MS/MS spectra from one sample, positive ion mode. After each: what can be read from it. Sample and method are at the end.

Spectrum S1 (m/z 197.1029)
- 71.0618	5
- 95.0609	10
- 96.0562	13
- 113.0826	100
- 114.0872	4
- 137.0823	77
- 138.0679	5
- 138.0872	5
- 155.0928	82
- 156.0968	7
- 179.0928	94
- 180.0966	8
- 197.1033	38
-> Ion C8H13N4O2+, likely [M+H]+ of C8H12N4O2; structure open. Retention 721 s.
Peaks: 197.1033 C8H13N4O2+ (precursor) | 179.0928 C8H11N4O+ | 155.0928 C6H11N4O+ | 137.0823 C6H9N4+ | 113.0826 C4H9N4+ | 96.0562 C4H6N3+ | 95.0609 C5H7N2+ | 71.0618 C3H7N2+

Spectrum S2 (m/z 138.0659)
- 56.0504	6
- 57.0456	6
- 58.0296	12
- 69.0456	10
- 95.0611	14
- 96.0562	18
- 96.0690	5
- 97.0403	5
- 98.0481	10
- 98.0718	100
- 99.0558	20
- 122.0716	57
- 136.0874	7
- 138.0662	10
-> Ion formula probably C6H8N3O+. Retention 722 s.
Peaks: 138.0662 C6H8N3O+ (precursor) | 99.0558 C4H7N2O+ | 97.0403 C4H5N2O+ | 96.0562 C4H6N3+ | 95.0611 C5H7N2+ | 69.0456 C3H5N2+ | 58.0296 C2H4NO+ | 57.0456 C2H5N2+ | 56.0504 C3H6N+

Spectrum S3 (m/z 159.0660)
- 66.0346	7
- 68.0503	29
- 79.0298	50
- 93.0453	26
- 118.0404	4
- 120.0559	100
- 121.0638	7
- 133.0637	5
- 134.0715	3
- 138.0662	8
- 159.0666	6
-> Ion formula probably C8H7N4+. Another ion of the same compound would help confirm this. Retention 727 s.
Peaks: 159.0666 C8H7N4+ (precursor) | 120.0559 C6H6N3+ | 93.0453 C5H5N2+ | 79.0298 C4H3N2+ | 66.0346 C4H4N+

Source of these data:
Study organism: Law enforcement seizures, Powder
Run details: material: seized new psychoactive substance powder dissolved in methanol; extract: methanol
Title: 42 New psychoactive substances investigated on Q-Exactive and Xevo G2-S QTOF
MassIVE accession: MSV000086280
